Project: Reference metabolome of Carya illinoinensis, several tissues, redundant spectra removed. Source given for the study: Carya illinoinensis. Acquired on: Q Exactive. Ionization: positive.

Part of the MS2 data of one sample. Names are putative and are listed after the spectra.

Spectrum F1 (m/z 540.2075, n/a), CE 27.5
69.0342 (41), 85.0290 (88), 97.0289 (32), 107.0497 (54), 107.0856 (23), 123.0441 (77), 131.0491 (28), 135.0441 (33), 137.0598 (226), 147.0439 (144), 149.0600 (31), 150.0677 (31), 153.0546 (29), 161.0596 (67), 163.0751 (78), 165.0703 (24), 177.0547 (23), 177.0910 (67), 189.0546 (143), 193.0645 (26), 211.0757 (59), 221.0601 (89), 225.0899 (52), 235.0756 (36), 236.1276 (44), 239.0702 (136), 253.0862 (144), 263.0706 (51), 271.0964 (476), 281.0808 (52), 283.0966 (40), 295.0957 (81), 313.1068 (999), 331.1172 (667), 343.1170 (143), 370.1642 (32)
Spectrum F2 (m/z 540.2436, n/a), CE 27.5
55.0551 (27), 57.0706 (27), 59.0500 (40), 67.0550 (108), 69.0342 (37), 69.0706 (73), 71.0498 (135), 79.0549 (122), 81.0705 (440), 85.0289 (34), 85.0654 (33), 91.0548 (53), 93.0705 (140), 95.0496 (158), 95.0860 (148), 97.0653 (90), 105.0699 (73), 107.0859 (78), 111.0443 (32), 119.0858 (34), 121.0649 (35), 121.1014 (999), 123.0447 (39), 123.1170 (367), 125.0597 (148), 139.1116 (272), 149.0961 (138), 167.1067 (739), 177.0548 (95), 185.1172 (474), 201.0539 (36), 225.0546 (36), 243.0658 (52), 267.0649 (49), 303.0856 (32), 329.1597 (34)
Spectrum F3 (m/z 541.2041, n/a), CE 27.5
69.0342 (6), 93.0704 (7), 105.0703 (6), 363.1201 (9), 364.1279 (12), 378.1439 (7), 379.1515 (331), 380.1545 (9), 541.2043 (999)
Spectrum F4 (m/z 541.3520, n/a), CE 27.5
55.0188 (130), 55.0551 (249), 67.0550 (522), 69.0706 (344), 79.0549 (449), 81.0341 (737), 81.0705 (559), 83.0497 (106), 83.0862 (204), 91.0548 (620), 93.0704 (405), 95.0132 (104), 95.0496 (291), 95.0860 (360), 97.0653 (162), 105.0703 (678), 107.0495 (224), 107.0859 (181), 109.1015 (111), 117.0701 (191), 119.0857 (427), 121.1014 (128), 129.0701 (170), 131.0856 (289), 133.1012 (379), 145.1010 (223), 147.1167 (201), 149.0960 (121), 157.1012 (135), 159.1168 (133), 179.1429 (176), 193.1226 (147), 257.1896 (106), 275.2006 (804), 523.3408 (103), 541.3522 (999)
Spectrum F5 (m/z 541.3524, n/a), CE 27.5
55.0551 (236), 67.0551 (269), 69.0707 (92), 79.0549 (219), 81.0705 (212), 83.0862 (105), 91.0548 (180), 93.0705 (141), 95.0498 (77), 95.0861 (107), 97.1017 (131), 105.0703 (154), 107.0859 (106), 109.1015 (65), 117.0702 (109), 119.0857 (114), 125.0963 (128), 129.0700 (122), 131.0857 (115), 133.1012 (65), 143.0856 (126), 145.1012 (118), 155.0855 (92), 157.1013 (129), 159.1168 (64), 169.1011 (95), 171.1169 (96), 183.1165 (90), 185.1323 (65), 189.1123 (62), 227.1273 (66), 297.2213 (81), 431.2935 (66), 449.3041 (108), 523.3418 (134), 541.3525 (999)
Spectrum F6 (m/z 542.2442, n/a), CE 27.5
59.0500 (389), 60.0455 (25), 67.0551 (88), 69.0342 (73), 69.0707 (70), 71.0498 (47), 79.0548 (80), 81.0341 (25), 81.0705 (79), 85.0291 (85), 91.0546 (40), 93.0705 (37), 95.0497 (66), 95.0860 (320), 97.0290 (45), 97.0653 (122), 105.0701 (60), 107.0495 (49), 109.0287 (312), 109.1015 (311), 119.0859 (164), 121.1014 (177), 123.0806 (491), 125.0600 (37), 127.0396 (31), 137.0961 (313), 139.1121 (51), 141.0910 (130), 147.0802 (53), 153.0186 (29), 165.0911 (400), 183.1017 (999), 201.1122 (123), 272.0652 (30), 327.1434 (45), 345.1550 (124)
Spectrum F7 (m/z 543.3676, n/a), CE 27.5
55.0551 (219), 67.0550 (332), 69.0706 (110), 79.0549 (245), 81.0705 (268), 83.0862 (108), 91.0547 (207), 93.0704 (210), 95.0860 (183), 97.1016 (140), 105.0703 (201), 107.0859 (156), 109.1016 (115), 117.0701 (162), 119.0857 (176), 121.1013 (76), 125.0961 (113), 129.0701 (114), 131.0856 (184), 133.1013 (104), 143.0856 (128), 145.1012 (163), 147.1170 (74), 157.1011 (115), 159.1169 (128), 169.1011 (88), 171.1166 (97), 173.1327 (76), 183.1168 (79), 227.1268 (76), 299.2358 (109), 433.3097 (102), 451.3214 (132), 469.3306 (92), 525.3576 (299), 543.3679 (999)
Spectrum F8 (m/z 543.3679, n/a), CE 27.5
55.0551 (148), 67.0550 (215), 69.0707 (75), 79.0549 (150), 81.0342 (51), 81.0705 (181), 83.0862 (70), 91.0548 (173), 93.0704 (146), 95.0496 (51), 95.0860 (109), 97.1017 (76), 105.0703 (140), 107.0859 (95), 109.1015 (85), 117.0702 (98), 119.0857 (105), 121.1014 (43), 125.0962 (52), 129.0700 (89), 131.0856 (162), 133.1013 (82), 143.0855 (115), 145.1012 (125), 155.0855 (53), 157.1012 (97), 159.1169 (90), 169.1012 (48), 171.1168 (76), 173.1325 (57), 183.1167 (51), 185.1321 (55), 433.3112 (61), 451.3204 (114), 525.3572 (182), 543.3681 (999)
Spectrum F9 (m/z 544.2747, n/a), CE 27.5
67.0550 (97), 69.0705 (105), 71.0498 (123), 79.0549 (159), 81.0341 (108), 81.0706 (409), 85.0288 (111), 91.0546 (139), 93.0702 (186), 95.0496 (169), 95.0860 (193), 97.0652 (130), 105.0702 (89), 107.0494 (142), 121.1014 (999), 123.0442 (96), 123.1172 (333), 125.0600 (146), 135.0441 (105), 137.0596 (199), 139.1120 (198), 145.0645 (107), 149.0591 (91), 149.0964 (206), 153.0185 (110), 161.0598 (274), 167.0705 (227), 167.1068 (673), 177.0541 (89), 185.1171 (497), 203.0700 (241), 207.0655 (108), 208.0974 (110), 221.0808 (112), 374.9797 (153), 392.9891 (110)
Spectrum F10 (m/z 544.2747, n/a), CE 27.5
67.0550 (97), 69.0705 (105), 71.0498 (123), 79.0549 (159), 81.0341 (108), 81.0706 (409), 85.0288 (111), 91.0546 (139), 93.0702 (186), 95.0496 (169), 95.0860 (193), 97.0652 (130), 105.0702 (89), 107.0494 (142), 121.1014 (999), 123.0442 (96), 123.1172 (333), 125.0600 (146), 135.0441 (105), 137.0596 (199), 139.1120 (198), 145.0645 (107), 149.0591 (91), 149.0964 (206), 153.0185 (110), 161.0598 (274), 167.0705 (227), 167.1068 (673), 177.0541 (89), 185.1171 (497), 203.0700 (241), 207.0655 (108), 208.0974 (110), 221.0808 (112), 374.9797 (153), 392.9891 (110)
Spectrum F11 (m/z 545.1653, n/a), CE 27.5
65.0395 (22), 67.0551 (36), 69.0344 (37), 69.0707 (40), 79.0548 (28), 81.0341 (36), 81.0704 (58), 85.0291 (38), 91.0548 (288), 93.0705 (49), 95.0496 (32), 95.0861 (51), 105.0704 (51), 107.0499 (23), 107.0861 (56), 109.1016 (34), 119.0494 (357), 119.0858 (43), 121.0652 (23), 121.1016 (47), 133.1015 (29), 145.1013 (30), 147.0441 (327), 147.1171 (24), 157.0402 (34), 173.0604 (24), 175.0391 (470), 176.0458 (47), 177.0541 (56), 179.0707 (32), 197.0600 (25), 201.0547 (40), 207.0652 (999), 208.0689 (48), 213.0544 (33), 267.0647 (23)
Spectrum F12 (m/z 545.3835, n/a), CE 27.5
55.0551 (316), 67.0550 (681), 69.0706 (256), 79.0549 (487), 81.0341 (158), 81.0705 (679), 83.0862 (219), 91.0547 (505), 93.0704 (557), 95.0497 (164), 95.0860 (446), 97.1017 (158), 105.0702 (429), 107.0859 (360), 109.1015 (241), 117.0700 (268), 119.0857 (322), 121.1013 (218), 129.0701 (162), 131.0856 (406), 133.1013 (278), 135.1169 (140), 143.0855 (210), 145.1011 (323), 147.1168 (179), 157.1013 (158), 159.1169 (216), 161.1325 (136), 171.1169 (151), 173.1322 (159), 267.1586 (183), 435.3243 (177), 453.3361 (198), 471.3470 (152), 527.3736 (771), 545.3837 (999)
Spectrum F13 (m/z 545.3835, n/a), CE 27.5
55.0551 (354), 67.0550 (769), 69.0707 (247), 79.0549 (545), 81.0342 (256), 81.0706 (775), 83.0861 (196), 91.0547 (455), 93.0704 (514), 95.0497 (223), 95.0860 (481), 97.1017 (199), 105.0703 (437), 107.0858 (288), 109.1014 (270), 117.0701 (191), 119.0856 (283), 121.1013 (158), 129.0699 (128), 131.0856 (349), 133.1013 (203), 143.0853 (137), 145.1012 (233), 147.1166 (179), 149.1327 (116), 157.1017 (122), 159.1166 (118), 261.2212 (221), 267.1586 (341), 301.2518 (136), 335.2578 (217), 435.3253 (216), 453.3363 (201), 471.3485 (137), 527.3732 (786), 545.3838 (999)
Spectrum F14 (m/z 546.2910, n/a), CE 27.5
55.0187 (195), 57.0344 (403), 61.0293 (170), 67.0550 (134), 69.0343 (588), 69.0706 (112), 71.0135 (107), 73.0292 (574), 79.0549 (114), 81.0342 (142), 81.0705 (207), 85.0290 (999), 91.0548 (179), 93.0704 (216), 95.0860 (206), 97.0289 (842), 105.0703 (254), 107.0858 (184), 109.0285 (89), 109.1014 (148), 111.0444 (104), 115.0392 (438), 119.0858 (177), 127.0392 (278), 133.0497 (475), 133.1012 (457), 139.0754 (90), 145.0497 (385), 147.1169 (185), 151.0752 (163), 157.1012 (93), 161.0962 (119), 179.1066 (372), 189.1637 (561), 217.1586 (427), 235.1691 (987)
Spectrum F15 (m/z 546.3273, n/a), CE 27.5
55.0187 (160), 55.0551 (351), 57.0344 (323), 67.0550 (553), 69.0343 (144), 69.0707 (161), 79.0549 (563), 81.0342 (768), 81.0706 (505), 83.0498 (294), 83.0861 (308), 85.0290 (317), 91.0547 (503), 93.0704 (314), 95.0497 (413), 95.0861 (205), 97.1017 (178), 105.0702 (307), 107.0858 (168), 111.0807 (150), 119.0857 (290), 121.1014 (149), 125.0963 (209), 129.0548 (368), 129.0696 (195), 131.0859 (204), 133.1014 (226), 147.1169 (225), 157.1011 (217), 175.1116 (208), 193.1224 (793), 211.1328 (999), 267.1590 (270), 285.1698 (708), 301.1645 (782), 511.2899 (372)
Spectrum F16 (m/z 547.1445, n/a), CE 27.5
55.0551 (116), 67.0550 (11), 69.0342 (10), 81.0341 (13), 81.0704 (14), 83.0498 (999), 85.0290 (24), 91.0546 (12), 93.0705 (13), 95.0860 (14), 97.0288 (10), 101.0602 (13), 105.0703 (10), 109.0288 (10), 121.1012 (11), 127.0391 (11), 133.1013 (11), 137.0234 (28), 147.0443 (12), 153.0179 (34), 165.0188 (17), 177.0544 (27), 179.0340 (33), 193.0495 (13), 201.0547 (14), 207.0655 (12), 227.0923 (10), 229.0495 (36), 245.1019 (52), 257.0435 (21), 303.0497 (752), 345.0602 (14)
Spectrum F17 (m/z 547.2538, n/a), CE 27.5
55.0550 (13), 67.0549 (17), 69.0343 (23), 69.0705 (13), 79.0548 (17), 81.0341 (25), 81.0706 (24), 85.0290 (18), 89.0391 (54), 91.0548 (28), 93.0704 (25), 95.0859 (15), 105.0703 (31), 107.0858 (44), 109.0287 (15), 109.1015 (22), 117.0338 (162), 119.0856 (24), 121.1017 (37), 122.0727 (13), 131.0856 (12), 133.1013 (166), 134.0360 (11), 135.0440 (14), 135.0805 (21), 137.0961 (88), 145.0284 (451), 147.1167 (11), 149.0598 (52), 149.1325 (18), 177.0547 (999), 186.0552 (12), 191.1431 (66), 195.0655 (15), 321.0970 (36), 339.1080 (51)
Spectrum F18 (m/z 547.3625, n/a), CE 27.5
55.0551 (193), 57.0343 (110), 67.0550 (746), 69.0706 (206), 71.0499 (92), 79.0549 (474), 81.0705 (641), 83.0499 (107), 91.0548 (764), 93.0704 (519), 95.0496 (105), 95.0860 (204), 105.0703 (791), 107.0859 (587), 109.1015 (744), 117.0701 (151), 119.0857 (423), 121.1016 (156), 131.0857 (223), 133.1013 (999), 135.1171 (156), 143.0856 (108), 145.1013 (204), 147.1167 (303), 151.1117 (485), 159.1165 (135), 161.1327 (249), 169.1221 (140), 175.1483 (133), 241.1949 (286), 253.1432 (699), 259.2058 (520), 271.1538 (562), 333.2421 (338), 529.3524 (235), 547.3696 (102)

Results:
F1 (540.2075): Ion C25H34NO12+, likely [M+NH4]+ of C25H30O12; structure open.
Fragment ions: 69.0342 C4H5O+; 85.0290 C4H5O2+; 107.0497 C7H7O+; 123.0441 C7H7O2+; 137.0598 C8H9O2+; 147.0439 C9H7O2+; 161.0596 C10H9O2+; 163.0751 C10H11O2+; 177.0910 C11H13O2+; 189.0546 C11H9O3+; 211.0757 C14H11O2+; 221.0601 C15H9O2+; 236.1276 C13H18NO3+; 239.0702 C15H11O3+; 253.0862 C16H13O3+; 263.0706 C17H11O3+; 271.0964 C16H15O4+; 281.0808 C17H13O4+; 283.0966 C17H15O4+; 313.1068 C18H17O5+; 331.1172 C18H19O6+; 343.1170 C19H19O6+ (C6H15NO6 lost)
F2 (540.2436): Ion C26H38NO11+, likely [M+NH4]+ of C26H34O11; structure open.
Fragment ions: 59.0500 C3H7O+; 67.0550 C5H7+; 69.0706 C5H9+; 71.0498 C4H7O+; 79.0549 C6H7+; 81.0705 C6H9+; 91.0548 C7H7+; 93.0705 C7H9+; 95.0496 C6H7O+; 95.0860 C7H11+; 97.0653 C6H9O+; 105.0699 C8H9+; 107.0859 C8H11+; 121.1014 C9H13+; 123.1170 C9H15+; 125.0597 C7H9O2+; 139.1116 C9H15O+; 149.0961 C10H13O+; 167.1067 C10H15O2+; 177.0548 C10H9O3+; 185.1172 C10H17O3+; 243.0658 C14H11O4+; 267.0649 C16H11O4+
F3 (541.2041): Ion C27H34NaO10+, likely [M+Na]+ of C27H34O10; structure open.
Possible structures for C27H34O10 [M+Na]+ (probability): 0.25 COc1c2cc(c(OC3OC(CO)C(O)C(O)C3O)c1OC)CCCCC(=O)CCc1ccc(O)c-2c1; 0.13 COc1c2cc(c(OC3OC(CO)C(O)C(O)C3O)c1OC)CCC(=O)CCCCc1ccc(O)c-2c1; 0.62 other
Fragment ions: 379.1515 C21H24NaO5+ (C6H10O5 lost); 541.2043 precursor
F4 (541.3520): The ion is C33H49O6+. Estimated probability 0.97.
Fragment ions: 55.0188 C3H3O+; 55.0551 C4H7+; 67.0550 C5H7+; 69.0706 C5H9+; 79.0549 C6H7+; 81.0341 C5H5O+; 81.0705 C6H9+; 83.0497 C5H7O+; 83.0862 C6H11+; 91.0548 C7H7+; 93.0704 C7H9+; 95.0132 C5H3O2+; 95.0496 C6H7O+; 95.0860 C7H11+; 97.0653 C6H9O+; 105.0703 C8H9+; 107.0495 C7H7O+; 107.0859 C8H11+; 109.1015 C8H13+; 117.0701 C9H9+; 119.0857 C9H11+; 121.1014 C9H13+; 129.0701 C10H9+; 131.0856 C10H11+; 133.1012 C10H13+; 145.1010 C11H13+; 147.1167 C11H15+; 149.0960 C10H13O+; 157.1012 C12H13+; 159.1168 C12H15+; 179.1429 C12H19O+; 193.1226 C12H17O2+; 257.1896 C18H25O+; 275.2006 C18H27O2+; 541.3522 precursor
F5 (541.3524): The ion is C33H49O6+. Estimated probability 0.94.
Fragment ions: 55.0551 C4H7+; 67.0551 C5H7+; 69.0707 C5H9+; 79.0549 C6H7+; 81.0705 C6H9+; 83.0862 C6H11+; 91.0548 C7H7+; 93.0705 C7H9+; 95.0498 C6H7O+; 95.0861 C7H11+; 97.1017 C7H13+; 105.0703 C8H9+; 107.0859 C8H11+; 109.1015 C8H13+; 117.0702 C9H9+; 119.0857 C9H11+; 125.0963 C8H13O+; 129.0700 C10H9+; 131.0857 C10H11+; 133.1012 C10H13+; 143.0856 C11H11+; 145.1012 C11H13+; 155.0855 C12H11+; 157.1013 C12H13+; 159.1168 C12H15+; 169.1011 C13H13+; 171.1169 C13H15+; 183.1165 C14H15+; 185.1323 C14H17+; 189.1123 C9H17O4+; 227.1273 C12H19O4+; 297.2213 C21H29O+; 523.3418 C33H47O5+ (H2O lost); 541.3525 precursor
F6 (542.2442): Ion C22H40NO14+, likely [M+NH4]+ of C22H36O14; structure open.
Fragment ions: 59.0500 C3H7O+; 67.0551 C5H7+; 69.0342 C4H5O+; 69.0707 C5H9+; 71.0498 C4H7O+; 79.0548 C6H7+; 81.0705 C6H9+; 85.0291 C4H5O2+; 91.0546 C7H7+; 95.0497 C6H7O+; 95.0860 C7H11+; 97.0290 C5H5O2+; 97.0653 C6H9O+; 105.0701 C8H9+; 107.0495 C7H7O+; 109.0287 C6H5O2+; 109.1015 C8H13+; 119.0859 C9H11+; 121.1014 C9H13+; 123.0806 C8H11O+; 137.0961 C9H13O+; 139.1121 C9H15O+; 141.0910 C8H13O2+; 147.0802 C10H11O+; 165.0911 C10H13O2+; 183.1017 C10H15O3+; 201.1122 C10H17O4+; 345.1550 C16H25O8+ (C6H15NO6 lost)
F7 (543.3676): The ion is C33H51O6+. Estimated probability 0.98.
Fragment ions: 55.0551 C4H7+; 67.0550 C5H7+; 69.0706 C5H9+; 79.0549 C6H7+; 81.0705 C6H9+; 83.0862 C6H11+; 91.0547 C7H7+; 93.0704 C7H9+; 95.0860 C7H11+; 97.1016 C7H13+; 105.0703 C8H9+; 107.0859 C8H11+; 109.1016 C8H13+; 117.0701 C9H9+; 119.0857 C9H11+; 121.1013 C9H13+; 125.0961 C8H13O+; 129.0701 C10H9+; 131.0856 C10H11+; 133.1013 C10H13+; 143.0856 C11H11+; 145.1012 C11H13+; 147.1170 C11H15+; 157.1011 C12H13+; 159.1169 C12H15+; 169.1011 C13H13+; 171.1166 C13H15+; 173.1327 C13H17+; 183.1168 C14H15+; 433.3097 C30H41O2+ (C3H10O4 lost); 451.3214 C30H43O3+ (C3H8O3 lost); 469.3306 C30H45O4+ (C3H6O2 lost); 525.3576 C33H49O5+ (H2O lost); 543.3679 precursor
F8 (543.3679): The ion is C33H51O6+. Estimated probability 0.98.
Fragment ions: 55.0551 C4H7+; 67.0550 C5H7+; 69.0707 C5H9+; 79.0549 C6H7+; 81.0342 C5H5O+; 81.0705 C6H9+; 83.0862 C6H11+; 91.0548 C7H7+; 93.0704 C7H9+; 95.0496 C6H7O+; 95.0860 C7H11+; 97.1017 C7H13+; 105.0703 C8H9+; 107.0859 C8H11+; 109.1015 C8H13+; 117.0702 C9H9+; 119.0857 C9H11+; 121.1014 C9H13+; 125.0962 C8H13O+; 129.0700 C10H9+; 131.0856 C10H11+; 133.1013 C10H13+; 143.0855 C11H11+; 145.1012 C11H13+; 155.0855 C12H11+; 157.1012 C12H13+; 159.1169 C12H15+; 169.1012 C13H13+; 171.1168 C13H15+; 173.1325 C13H17+; 183.1167 C14H15+; 185.1321 C14H17+; 433.3112 C30H41O2+ (C3H10O4 lost); 451.3204 C30H43O3+ (C3H8O3 lost); 525.3572 C33H49O5+ (H2O lost); 543.3681 precursor
F9 (544.2747): Ion C26H42NO11+, likely [M+NH4]+ of C26H38O11; structure open. Estimated probability 0.99.
Fragment ions: 67.0550 C5H7+; 69.0705 C5H9+; 71.0498 C4H7O+; 79.0549 C6H7+; 81.0341 C5H5O+; 81.0706 C6H9+; 85.0288 C4H5O2+; 91.0546 C7H7+; 93.0702 C7H9+; 95.0496 C6H7O+; 95.0860 C7H11+; 97.0652 C6H9O+; 105.0702 C8H9+; 107.0494 C7H7O+; 121.1014 C9H13+; 123.0442 C7H7O2+; 123.1172 C9H15+; 125.0600 C7H9O2+; 135.0441 C8H7O2+; 137.0596 C8H9O2+; 139.1120 C9H15O+; 145.0645 C10H9O+; 149.0591 C9H9O2+; 149.0964 C10H13O+; 153.0185 C7H5O4+; 161.0598 C10H9O2+; 167.0705 C9H11O3+; 167.1068 C10H15O2+; 177.0541 C10H9O3+; 185.1171 C10H17O3+; 203.0700 C12H11O3+; 207.0655 C11H11O4+; 208.0974 C11H14NO3+; 221.0808 C12H13O4+
F10 (544.2747): Ion C26H42NO11+, likely [M+NH4]+ of C26H38O11; structure open. Estimated probability 0.99.
Fragment ions: 67.0550 C5H7+; 69.0705 C5H9+; 71.0498 C4H7O+; 79.0549 C6H7+; 81.0341 C5H5O+; 81.0706 C6H9+; 85.0288 C4H5O2+; 91.0546 C7H7+; 93.0702 C7H9+; 95.0496 C6H7O+; 95.0860 C7H11+; 97.0652 C6H9O+; 105.0702 C8H9+; 107.0494 C7H7O+; 121.1014 C9H13+; 123.0442 C7H7O2+; 123.1172 C9H15+; 125.0600 C7H9O2+; 135.0441 C8H7O2+; 137.0596 C8H9O2+; 139.1120 C9H15O+; 145.0645 C10H9O+; 149.0591 C9H9O2+; 149.0964 C10H13O+; 153.0185 C7H5O4+; 161.0598 C10H9O2+; 167.0705 C9H11O3+; 167.1068 C10H15O2+; 177.0541 C10H9O3+; 185.1171 C10H17O3+; 203.0700 C12H11O3+; 207.0655 C11H11O4+; 208.0974 C11H14NO3+; 221.0808 C12H13O4+
F11 (545.1653): The ion is C27H29O12+. Estimated probability 0.98.
Fragment ions: 69.0707 C5H9+; 81.0704 C6H9+; 91.0548 C7H7+; 93.0705 C7H9+; 95.0861 C7H11+; 105.0704 C8H9+; 107.0861 C8H11+; 119.0494 C8H7O+; 119.0858 C9H11+; 121.1016 C9H13+; 147.0441 C9H7O2+; 175.0391 C10H7O3+; 177.0541 C10H9O3+; 201.0547 C12H9O3+; 207.0652 C11H11O4+
F12 (545.3835): The ion is C33H53O6+. Estimated probability 0.94.
Fragment ions: 55.0551 C4H7+; 67.0550 C5H7+; 69.0706 C5H9+; 79.0549 C6H7+; 81.0341 C5H5O+; 81.0705 C6H9+; 83.0862 C6H11+; 91.0547 C7H7+; 93.0704 C7H9+; 95.0497 C6H7O+; 95.0860 C7H11+; 97.1017 C7H13+; 105.0702 C8H9+; 107.0859 C8H11+; 109.1015 C8H13+; 117.0700 C9H9+; 119.0857 C9H11+; 121.1013 C9H13+; 129.0701 C10H9+; 131.0856 C10H11+; 133.1013 C10H13+; 135.1169 C10H15+; 143.0855 C11H11+; 145.1011 C11H13+; 147.1168 C11H15+; 157.1013 C12H13+; 159.1169 C12H15+; 161.1325 C12H17+; 171.1169 C13H15+; 173.1322 C13H17+; 267.1586 C15H23O4+; 453.3361 C30H45O3+ (C3H8O3 lost); 471.3470 C30H47O4+ (C3H6O2 lost); 527.3736 C33H51O5+ (H2O lost); 545.3837 precursor
F13 (545.3835): The ion is C33H53O6+. Estimated probability 0.94.
Fragment ions: 55.0551 C4H7+; 67.0550 C5H7+; 69.0707 C5H9+; 79.0549 C6H7+; 81.0342 C5H5O+; 81.0706 C6H9+; 83.0861 C6H11+; 91.0547 C7H7+; 93.0704 C7H9+; 95.0497 C6H7O+; 95.0860 C7H11+; 97.1017 C7H13+; 105.0703 C8H9+; 107.0858 C8H11+; 109.1014 C8H13+; 117.0701 C9H9+; 119.0856 C9H11+; 121.1013 C9H13+; 129.0699 C10H9+; 131.0856 C10H11+; 133.1013 C10H13+; 143.0853 C11H11+; 145.1012 C11H13+; 147.1166 C11H15+; 149.1327 C11H17+; 157.1017 C12H13+; 159.1166 C12H15+; 261.2212 C18H29O+; 267.1586 C15H23O4+; 335.2578 C21H35O3+; 435.3253 C30H43O2+ (C3H10O4 lost); 453.3363 C30H45O3+ (C3H8O3 lost); 471.3485 C30H47O4+ (C3H6O2 lost); 527.3732 C33H51O5+ (H2O lost); 545.3838 precursor
F14 (546.2910): Ion C26H44NO11+, likely [M+NH4]+ of C26H40O11; structure open. Estimated probability 0.98.
Fragment ions: 55.0187 C3H3O+; 57.0344 C3H5O+; 61.0293 C2H5O2+; 67.0550 C5H7+; 69.0343 C4H5O+; 69.0706 C5H9+; 71.0135 C3H3O2+; 73.0292 C3H5O2+; 79.0549 C6H7+; 81.0342 C5H5O+; 81.0705 C6H9+; 85.0290 C4H5O2+; 91.0548 C7H7+; 93.0704 C7H9+; 95.0860 C7H11+; 97.0289 C5H5O2+; 105.0703 C8H9+; 107.0858 C8H11+; 109.0285 C6H5O2+; 109.1014 C8H13+; 111.0444 C6H7O2+; 115.0392 C5H7O3+; 119.0858 C9H11+; 127.0392 C6H7O3+; 133.0497 C5H9O4+; 133.1012 C10H13+; 139.0754 C8H11O2+; 145.0497 C6H9O4+; 147.1169 C11H15+; 151.0752 C9H11O2+; 157.1012 C12H13+; 161.0962 C11H13O+; 179.1066 C11H15O2+; 189.1637 C14H21+; 217.1586 C15H21O+; 235.1691 C15H23O2+
F15 (546.3273): Ion C27H48NO10+, likely [M+NH4]+ of C27H44O10; structure open. Estimated probability 0.96.
Fragment ions: 55.0187 C3H3O+; 55.0551 C4H7+; 57.0344 C3H5O+; 67.0550 C5H7+; 69.0343 C4H5O+; 69.0707 C5H9+; 79.0549 C6H7+; 81.0342 C5H5O+; 81.0706 C6H9+; 83.0498 C5H7O+; 83.0861 C6H11+; 85.0290 C4H5O2+; 91.0547 C7H7+; 93.0704 C7H9+; 95.0497 C6H7O+; 95.0861 C7H11+; 97.1017 C7H13+; 105.0702 C8H9+; 107.0858 C8H11+; 111.0807 C7H11O+; 119.0857 C9H11+; 121.1014 C9H13+; 125.0963 C8H13O+; 129.0548 C6H9O3+; 129.0696 C10H9+; 131.0859 C10H11+; 133.1014 C10H13+; 147.1169 C11H15+; 157.1011 C12H13+; 175.1116 C12H15O+; 193.1224 C12H17O2+; 211.1328 C12H19O3+; 267.1590 C15H23O4+; 285.1698 C15H25O5+; 301.1645 C15H25O6+; 511.2899 C27H43O9+ (H2O + NH3 lost)
F16 (547.1445): Ion C26H27O13+, likely [M+H]+ of C26H26O13; structure open.
Possible structures for C26H26O13 [M+H]+ (probability): 0.18 Quercetin 7-(6''-tiglylglucoside), CC=C(C)C(=O)OCC1OC(Oc2cc(O)c3c(=O)c(O)c(-c4ccc(O)c(O)c4)oc3c2)C(O)C(O)C1O; 0.04 CC=C(C)C(=O)OCC1OC(Oc2c(-c3ccc(O)c(O)c3)oc3cc(O)cc(O)c3c2=O)C(O)C(O)C1O (in silico); 0.78 other
Fragment ions: 55.0551 C4H7+; 83.0498 C5H7O+; 245.1019 C11H17O6+; 303.0497 C15H11O7+
F17 (547.2538): The ion is C29H39O10+. Estimated probability 0.98.
Fragment ions: 89.0391 C7H5+; 107.0858 C8H11+; 117.0338 C8H5O+; 133.1013 C10H13+; 137.0961 C9H13O+; 145.0284 C9H5O2+; 149.0598 C9H9O2+; 177.0547 C10H9O3+; 191.1431 C13H19O+; 339.1080 C16H19O8+
F18 (547.3625): The ion is C32H51O7+.
Fragment ions: 55.0551 C4H7+; 57.0343 C3H5O+; 67.0550 C5H7+; 69.0706 C5H9+; 71.0499 C4H7O+; 79.0549 C6H7+; 81.0705 C6H9+; 83.0499 C5H7O+; 91.0548 C7H7+; 93.0704 C7H9+; 95.0496 C6H7O+; 95.0860 C7H11+; 105.0703 C8H9+; 107.0859 C8H11+; 109.1015 C8H13+; 117.0701 C9H9+; 119.0857 C9H11+; 121.1016 C9H13+; 131.0857 C10H11+; 133.1013 C10H13+; 135.1171 C10H15+; 143.0856 C11H11+; 145.1013 C11H13+; 147.1167 C11H15+; 151.1117 C10H15O+; 159.1165 C12H15+; 161.1327 C12H17+; 169.1221 C10H17O2+; 175.1483 C13H19+; 241.1949 C18H25+; 253.1432 C14H21O4+; 259.2058 C18H27O+; 271.1538 C14H23O5+; 333.2421 C21H33O3+; 529.3524 C32H49O6+ (H2O lost); 547.3696 precursor
